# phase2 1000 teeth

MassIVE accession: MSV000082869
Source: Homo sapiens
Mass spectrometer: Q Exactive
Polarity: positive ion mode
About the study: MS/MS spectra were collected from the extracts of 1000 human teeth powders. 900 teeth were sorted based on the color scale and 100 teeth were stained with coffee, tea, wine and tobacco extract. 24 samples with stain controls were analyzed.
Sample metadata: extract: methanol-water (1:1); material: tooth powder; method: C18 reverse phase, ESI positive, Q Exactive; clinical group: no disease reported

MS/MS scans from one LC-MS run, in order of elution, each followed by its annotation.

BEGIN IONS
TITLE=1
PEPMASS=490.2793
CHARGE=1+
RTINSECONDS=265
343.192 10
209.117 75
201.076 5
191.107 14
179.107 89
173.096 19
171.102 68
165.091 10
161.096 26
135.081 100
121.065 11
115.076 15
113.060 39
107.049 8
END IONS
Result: Ion C27H40NO7+, likely [M+NH4]+ of C27H36O7; structure open.
Annotated peaks: 107.049: C7H7O+; 113.060: C6H9O2+; 115.076: C6H11O2+; 121.065: C8H9O+; 135.081: C9H11O+; 161.096: C11H13O+; 165.091: C10H13O2+; 171.102: C9H15O3+; 173.096: C12H13O+; 179.107: C11H15O2+; 191.107: C12H15O2+; 201.076: C9H13O5+; 209.117: C12H17O3+; 343.192: C21H27O4+

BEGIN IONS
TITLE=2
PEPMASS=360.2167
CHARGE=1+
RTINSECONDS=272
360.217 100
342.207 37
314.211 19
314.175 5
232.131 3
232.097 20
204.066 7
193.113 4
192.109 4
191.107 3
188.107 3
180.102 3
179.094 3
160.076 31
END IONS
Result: The ion is C21H30NO4+.
Annotated peaks: 160.076: C10H10NO+; 180.102: C10H14NO2+; 188.107: C12H14NO+; 191.107: C12H15O2+; 204.066: C11H10NO3+; 232.097: C13H14NO3+; 314.175: C19H24NO3+ (loss of C2H6O); 314.211: C20H28NO2+ (loss of CH2O2); 342.207: C21H28NO3+ (loss of H2O); 360.217: C21H30NO4+ precursor

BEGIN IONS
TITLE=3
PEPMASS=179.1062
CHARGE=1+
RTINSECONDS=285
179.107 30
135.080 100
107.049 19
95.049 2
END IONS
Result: The ion is C11H15O2+.
Possible structures for C11H14O2 [M+H]+ (probability): 3-(4-hydroxyphenyl)-3-methylbutanal, CC(C)(CC=O)c1ccc(O)cc1 (21%); 2,4,4-trimethyl-1,3-benzodioxine, CC1Oc2ccccc2C(C)(C)O1 (3%); not listed (76%)
Annotated peaks: 107.049: C7H7O+ (loss of C4H8O); 135.080: C9H11O+ (loss of C2H4O); 179.107: C11H15O2+ precursor

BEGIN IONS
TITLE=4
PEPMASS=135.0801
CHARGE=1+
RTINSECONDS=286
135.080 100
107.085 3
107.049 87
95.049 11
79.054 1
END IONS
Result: The ion is C9H11O+. Likely class: Phenol ethers.
Annotated peaks: 95.049: C6H7O+ (loss of C3H4); 107.049: C7H7O+ (loss of C2H4); 135.080: C9H11O+ precursor

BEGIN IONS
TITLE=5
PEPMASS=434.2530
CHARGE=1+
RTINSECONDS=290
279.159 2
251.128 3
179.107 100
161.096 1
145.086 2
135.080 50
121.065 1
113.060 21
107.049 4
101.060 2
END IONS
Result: Ion C24H36NO6+, likely [M+NH4]+ of C24H32O6; structure open. Likely class: Benzene and substituted derivatives.
Annotated peaks: 107.049: C7H7O+; 113.060: C6H9O2+; 135.080: C9H11O+; 179.107: C11H15O2+

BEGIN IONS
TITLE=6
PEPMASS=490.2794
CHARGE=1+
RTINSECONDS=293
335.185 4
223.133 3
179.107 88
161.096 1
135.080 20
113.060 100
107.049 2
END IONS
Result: Ion C27H40NO7+, likely [M+NH4]+ of C27H36O7; structure open. Likely class: Benzene and substituted derivatives.
Annotated peaks: 113.060: C6H9O2+; 135.080: C9H11O+; 179.107: C11H15O2+

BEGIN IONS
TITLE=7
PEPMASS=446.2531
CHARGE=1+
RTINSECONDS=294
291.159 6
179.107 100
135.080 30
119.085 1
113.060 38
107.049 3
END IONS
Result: Ion C25H36NO6+, likely [M+NH4]+ of C25H32O6; structure open. Likely class: Benzene and substituted derivatives.
Possible structures for C25H32O6 [M+NH4]+ (probability): C=C(C)C(=O)OCCOCCOc1ccc(C(C)(C)c2ccc(OCCO)cc2)cc1 (46%); not listed (54%)
Annotated peaks: 113.060: C6H9O2+; 135.080: C9H11O+; 179.107: C11H15O2+; 291.159: C17H23O4+

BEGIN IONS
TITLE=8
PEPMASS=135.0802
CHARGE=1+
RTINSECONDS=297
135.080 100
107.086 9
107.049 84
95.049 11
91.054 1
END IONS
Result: The ion is C9H11O+. Likely class: Phenol ethers.
Annotated peaks: 95.049: C6H7O+ (loss of C3H4); 107.049: C7H7O+ (loss of C2H4); 107.086: C8H11+ (loss of CO); 135.080: C9H11O+ precursor

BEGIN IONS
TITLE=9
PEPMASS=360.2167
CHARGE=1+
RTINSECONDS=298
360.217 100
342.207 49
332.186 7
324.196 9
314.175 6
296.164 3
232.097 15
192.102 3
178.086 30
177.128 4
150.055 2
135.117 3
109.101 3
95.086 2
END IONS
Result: The ion is C21H30NO4+. Likely class: Benzene and substituted derivatives.
Annotated peaks: 95.086: C7H11+; 109.101: C8H13+; 135.117: C10H15+; 150.055: C8H8NO2+; 177.128: C12H17O+; 178.086: C10H12NO2+; 192.102: C11H14NO2+; 232.097: C13H14NO3+; 296.164: C19H22NO2+ (loss of C2H8O2); 314.175: C19H24NO3+ (loss of C2H6O); 324.196: C21H26NO2+ (loss of 2 H2O); 332.186: C19H26NO4+ (loss of C2H4); 342.207: C21H28NO3+ (loss of H2O); 360.217: C21H30NO4+ precursor

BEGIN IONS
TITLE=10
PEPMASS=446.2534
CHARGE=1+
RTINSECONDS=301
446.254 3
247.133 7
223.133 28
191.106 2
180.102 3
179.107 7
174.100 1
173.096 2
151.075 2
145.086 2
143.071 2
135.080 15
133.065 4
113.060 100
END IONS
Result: Ion C25H36NO6+, likely [M+NH4]+ of C25H32O6; structure open. Likely class: Benzene and substituted derivatives.
Possible structures for C25H32O6 [M+NH4]+ (probability): C=C(C)C(=O)OCCOCCOc1ccc(C(C)(C)c2ccc(OCCO)cc2)cc1 (17%); C=C(C)C(=O)OCCOc1ccc(C(C)(C)c2ccc(OCCOCCO)cc2)cc1 (in silico) (15%); not listed (68%)
Annotated peaks: 113.060: C6H9O2+; 133.065: C9H9O+; 135.080: C9H11O+; 179.107: C11H15O2+; 223.133: C13H19O3+; 247.133: C15H19O3+; 446.254: C25H36NO6+ precursor

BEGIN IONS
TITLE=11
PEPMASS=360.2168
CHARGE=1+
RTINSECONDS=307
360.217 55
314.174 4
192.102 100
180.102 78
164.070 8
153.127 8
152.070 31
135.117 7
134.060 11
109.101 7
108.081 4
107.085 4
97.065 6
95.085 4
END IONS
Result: The ion is C21H30NO4+.
Annotated peaks: 95.085: C7H11+; 97.065: C6H9O+; 107.085: C8H11+; 108.081: C7H10N+; 109.101: C8H13+; 134.060: C8H8NO+; 135.117: C10H15+; 152.070: C8H10NO2+; 153.127: C10H17O+; 164.070: C9H10NO2+; 180.102: C10H14NO2+; 192.102: C11H14NO2+; 314.174: C19H24NO3+ (loss of C2H6O); 360.217: C21H30NO4+ precursor

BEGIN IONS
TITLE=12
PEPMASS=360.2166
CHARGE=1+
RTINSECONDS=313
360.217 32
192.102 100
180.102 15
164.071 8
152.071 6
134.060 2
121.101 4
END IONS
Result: The ion is C21H30NO4+.
Annotated peaks: 121.101: C9H13+; 152.071: C8H10NO2+; 164.071: C9H10NO2+; 180.102: C10H14NO2+; 192.102: C11H14NO2+; 360.217: C21H30NO4+ precursor

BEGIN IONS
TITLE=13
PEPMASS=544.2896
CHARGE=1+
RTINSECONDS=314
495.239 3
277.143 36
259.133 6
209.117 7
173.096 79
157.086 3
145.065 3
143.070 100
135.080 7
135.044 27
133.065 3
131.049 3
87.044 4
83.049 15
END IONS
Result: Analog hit: {(Propane-2,2-diyl)bis[(4,1-phenylene)oxy]-2-hydroxypropane-3,1-diyl} bis(2-methylprop-2-enoate) | C=C(C)C(=O)OCC(O)COc1ccc(C(C)(C)c2ccc(OCC(O)COC(=O)C(=C)C)cc2)cc1 | [M+NH4]+ | delta +14.0157 | +CH2. So [M+NH4]+ of C30H38O8. The scaffold is a hypothesis.
Annotated peaks: 83.049: C5H7O+; 87.044: C4H7O2+; 135.080: C9H11O+; 143.070: C7H11O3+; 157.086: C8H13O3+; 173.096: C12H13O+; 209.117: C12H17O3+; 259.133: C16H19O3+; 277.143: C16H21O4+; 495.239: C29H35O7+ (loss of CH7NO)

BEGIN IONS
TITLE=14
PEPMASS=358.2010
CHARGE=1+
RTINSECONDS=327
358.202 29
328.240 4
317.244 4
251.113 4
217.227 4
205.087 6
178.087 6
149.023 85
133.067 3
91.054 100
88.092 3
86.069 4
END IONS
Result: Ion C21H28NO4+, likely [M+NH4]+ of C21H24O4; structure open. Likely class: Benzene and substituted derivatives.
Possible structures for C21H24O4 [M+NH4]+ (probability): 1-O-butyl 2-O-(1-phenylpropyl) benzene-1,2-dicarboxylate, CCCCOC(=O)c1ccccc1C(=O)OC(CC)c1ccccc1 (11%); 1-O-butyl 2-O-(3-phenylpropyl) benzene-1,2-dicarboxylate, CCCCOC(=O)c1ccccc1C(=O)OCCCc1ccccc1 (6%); 1-O-butyl 3-O-(3-phenylpropyl) benzene-1,3-dicarboxylate, CCCCOC(=O)c1cccc(C(=O)OCCCc2ccccc2)c1 (3%); not listed (80%)
Annotated peaks: 91.054: C7H7+; 149.023: C8H5O3+; 178.087: C10H12NO2+; 205.087: C12H13O3+; 358.202: C21H28NO4+ precursor

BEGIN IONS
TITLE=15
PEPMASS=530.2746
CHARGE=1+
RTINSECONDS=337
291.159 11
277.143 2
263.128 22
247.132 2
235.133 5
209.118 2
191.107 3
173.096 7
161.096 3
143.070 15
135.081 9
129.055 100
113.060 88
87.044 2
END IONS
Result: Ion C29H40NO8+, likely [M+NH4]+ of C29H36O8; structure open. Likely class: Benzene and substituted derivatives.
Annotated peaks: 113.060: C6H9O2+; 129.055: C6H9O3+; 135.081: C9H11O+; 143.070: C7H11O3+; 173.096: C12H13O+; 235.133: C14H19O3+; 263.128: C15H19O4+; 291.159: C17H23O4+

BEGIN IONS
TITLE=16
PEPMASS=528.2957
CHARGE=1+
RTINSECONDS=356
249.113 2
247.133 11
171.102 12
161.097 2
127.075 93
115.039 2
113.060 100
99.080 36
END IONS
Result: Ion C30H42NO7+, likely [M+NH4]+ of C30H38O7; structure open.
Annotated peaks: 99.080: C6H11O+; 113.060: C6H9O2+; 127.075: C7H11O2+; 171.102: C9H15O3+; 247.133: C15H19O3+

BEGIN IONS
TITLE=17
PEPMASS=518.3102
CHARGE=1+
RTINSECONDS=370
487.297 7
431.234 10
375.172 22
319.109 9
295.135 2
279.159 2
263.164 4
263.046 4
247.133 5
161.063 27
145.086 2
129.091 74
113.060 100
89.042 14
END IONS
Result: Unknown.

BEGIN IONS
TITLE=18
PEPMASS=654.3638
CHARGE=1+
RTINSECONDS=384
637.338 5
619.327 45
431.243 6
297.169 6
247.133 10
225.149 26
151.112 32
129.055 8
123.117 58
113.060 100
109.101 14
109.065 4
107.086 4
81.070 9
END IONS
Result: Ion C37H52NO9+, likely [M+NH4]+ of C37H48O9; structure open.
Annotated peaks: 81.070: C6H9+; 107.086: C8H11+; 109.065: C7H9O+; 109.101: C8H13+; 113.060: C6H9O2+; 123.117: C9H15+; 129.055: C6H9O3+; 151.112: C10H15O+; 225.149: C13H21O3+; 247.133: C15H19O3+; 297.169: C16H25O5+; 431.243: C25H35O6+; 619.327: C37H47O8+ (loss of H2O + NH3); 637.338: C37H49O9+ (loss of NH3)

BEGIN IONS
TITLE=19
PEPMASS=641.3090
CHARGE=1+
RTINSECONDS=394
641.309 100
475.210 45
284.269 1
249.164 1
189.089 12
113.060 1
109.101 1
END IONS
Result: Not annotated.

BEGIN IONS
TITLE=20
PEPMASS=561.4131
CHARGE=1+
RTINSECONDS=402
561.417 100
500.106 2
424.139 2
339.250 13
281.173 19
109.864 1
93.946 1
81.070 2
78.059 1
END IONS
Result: Unassigned.

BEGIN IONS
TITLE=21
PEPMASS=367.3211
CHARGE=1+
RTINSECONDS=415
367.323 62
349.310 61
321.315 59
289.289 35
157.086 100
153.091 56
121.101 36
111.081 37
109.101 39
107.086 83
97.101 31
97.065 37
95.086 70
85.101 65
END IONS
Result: The ion is C23H43O3+.
Annotated peaks: 85.101: C6H13+; 95.086: C7H11+; 97.065: C6H9O+; 97.101: C7H13+; 107.086: C8H11+; 109.101: C8H13+; 111.081: C7H11O+; 121.101: C9H13+; 153.091: C9H13O2+; 157.086: C8H13O3+; 289.289: C21H37+ (loss of C2H6O3); 321.315: C22H41O+ (loss of CH2O2); 349.310: C23H41O2+ (loss of H2O); 367.323: C23H43O3+ precursor

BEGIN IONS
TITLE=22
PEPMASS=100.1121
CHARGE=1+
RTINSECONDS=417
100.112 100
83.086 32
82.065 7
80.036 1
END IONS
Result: The ion is C6H14N+.
Annotated peaks: 83.086: C6H11+ (loss of NH3); 100.112: C6H14N+ precursor

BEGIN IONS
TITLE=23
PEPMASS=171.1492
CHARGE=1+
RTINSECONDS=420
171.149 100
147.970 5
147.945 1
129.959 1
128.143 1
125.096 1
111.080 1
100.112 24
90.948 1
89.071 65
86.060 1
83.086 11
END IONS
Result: Ion C9H19N2O+, likely [M+H]+ of C9H18N2O; structure open.
Possible structures for C9H18N2O [M+H]+ (probability): 1-Cyclohexyl-3-ethylurea, CCNC(=O)NC1CCCCC1 (24%); 2-amino-N-cyclohexylpropanamide, CC(N)C(=O)NC1CCCCC1 (7%); not listed (69%)
Annotated peaks: 83.086: C6H11+ (loss of C3H8N2O); 89.071: C3H9N2O+ (loss of C6H10); 100.112: C6H14N+ (loss of C3H5NO); 171.149: C9H19N2O+ precursor

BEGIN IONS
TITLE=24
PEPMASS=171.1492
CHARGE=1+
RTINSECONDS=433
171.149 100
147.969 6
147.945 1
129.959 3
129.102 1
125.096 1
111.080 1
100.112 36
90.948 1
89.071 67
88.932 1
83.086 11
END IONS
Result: Ion C9H19N2O+, likely [M+H]+ of C9H18N2O; structure open.
Possible structures for C9H18N2O [M+H]+ (probability): 1-Cyclohexyl-3-ethylurea, CCNC(=O)NC1CCCCC1 (24%); 2-amino-N-cyclohexylpropanamide, CC(N)C(=O)NC1CCCCC1 (7%); not listed (69%)
Annotated peaks: 83.086: C6H11+ (loss of C3H8N2O); 89.071: C3H9N2O+ (loss of C6H10); 100.112: C6H14N+ (loss of C3H5NO); 171.149: C9H19N2O+ precursor

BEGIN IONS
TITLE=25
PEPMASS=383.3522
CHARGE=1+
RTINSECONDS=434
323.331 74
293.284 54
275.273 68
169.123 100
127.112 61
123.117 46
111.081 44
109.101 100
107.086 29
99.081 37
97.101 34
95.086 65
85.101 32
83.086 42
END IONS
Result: Ion C24H47O3+, likely [M+H]+ of C24H46O3; structure open.
Annotated peaks: 83.086: C6H11+; 85.101: C6H13+; 95.086: C7H11+; 97.101: C7H13+; 99.081: C6H11O+; 107.086: C8H11+; 109.101: C8H13+; 111.081: C7H11O+; 123.117: C9H15+; 127.112: C8H15O+; 169.123: C10H17O2+; 293.284: C20H37O+ (loss of C4H10O2); 323.331: C22H43O+ (loss of C2H4O2)

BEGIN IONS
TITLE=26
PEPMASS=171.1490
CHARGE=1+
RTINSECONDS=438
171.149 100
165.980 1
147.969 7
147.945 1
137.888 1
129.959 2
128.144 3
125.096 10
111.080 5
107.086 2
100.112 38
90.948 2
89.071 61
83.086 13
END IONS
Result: Ion C9H19N2O+, likely [M+H]+ of C9H18N2O; structure open.
Possible structures for C9H18N2O [M+H]+ (probability): 1-Cyclohexyl-3-ethylurea, CCNC(=O)NC1CCCCC1 (24%); 2-amino-N-cyclohexylpropanamide, CC(N)C(=O)NC1CCCCC1 (7%); not listed (69%)
Annotated peaks: 83.086: C6H11+ (loss of C3H8N2O); 89.071: C3H9N2O+ (loss of C6H10); 100.112: C6H14N+ (loss of C3H5NO); 111.080: C7H11O+ (loss of C2H8N2); 125.096: C8H13O+ (loss of CH6N2); 128.144: C8H18N+ (loss of HNCO); 171.149: C9H19N2O+ precursor

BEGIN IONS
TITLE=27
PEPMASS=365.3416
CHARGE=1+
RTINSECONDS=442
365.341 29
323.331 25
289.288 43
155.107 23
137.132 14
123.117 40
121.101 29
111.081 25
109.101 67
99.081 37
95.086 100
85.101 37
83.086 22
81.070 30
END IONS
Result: The ion is C24H45O2+.
Annotated peaks: 81.070: C6H9+; 83.086: C6H11+; 85.101: C6H13+; 95.086: C7H11+; 99.081: C6H11O+; 109.101: C8H13+; 111.081: C7H11O+; 121.101: C9H13+; 123.117: C9H15+; 137.132: C10H17+; 155.107: C9H15O2+; 289.288: C21H37+ (loss of C3H8O2); 323.331: C22H43O+ (loss of C2H2O); 365.341: C24H45O2+ precursor

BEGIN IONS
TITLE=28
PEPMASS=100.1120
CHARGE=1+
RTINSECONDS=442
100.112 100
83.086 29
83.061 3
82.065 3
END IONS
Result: The ion is C6H14N+.
Annotated peaks: 83.086: C6H11+ (loss of NH3); 100.112: C6H14N+ precursor

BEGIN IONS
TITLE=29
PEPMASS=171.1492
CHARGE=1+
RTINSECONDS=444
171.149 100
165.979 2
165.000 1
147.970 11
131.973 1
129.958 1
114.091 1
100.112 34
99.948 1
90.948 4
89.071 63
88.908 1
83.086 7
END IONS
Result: Ion C9H19N2O+, likely [M+H]+ of C9H18N2O; structure open.
Possible structures for C9H18N2O [M+H]+ (probability): 1-Cyclohexyl-3-ethylurea, CCNC(=O)NC1CCCCC1 (24%); 2-amino-N-cyclohexylpropanamide, CC(N)C(=O)NC1CCCCC1 (7%); not listed (69%)
Annotated peaks: 83.086: C6H11+ (loss of C3H8N2O); 89.071: C3H9N2O+ (loss of C6H10); 100.112: C6H14N+ (loss of C3H5NO); 171.149: C9H19N2O+ precursor

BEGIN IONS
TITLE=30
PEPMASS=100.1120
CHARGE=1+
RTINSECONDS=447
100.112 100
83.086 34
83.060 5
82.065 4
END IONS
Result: The ion is C6H14N+.
Annotated peaks: 83.086: C6H11+ (loss of NH3); 100.112: C6H14N+ precursor

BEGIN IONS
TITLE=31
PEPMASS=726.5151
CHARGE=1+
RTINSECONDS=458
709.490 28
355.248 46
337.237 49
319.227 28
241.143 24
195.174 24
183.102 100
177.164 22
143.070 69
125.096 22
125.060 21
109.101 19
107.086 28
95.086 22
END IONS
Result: Ion C40H72NO10+, likely [M+NH4]+ of C40H68O10; structure open.
Annotated peaks: 95.086: C7H11+; 107.086: C8H11+; 109.101: C8H13+; 125.060: C7H9O2+; 125.096: C8H13O+; 143.070: C7H11O3+; 177.164: C13H21+; 183.102: C10H15O3+; 195.174: C13H23O+; 241.143: C13H21O4+; 319.227: C20H31O3+; 337.237: C20H33O4+; 355.248: C20H35O5+; 709.490: C40H69O10+ (loss of NH3)
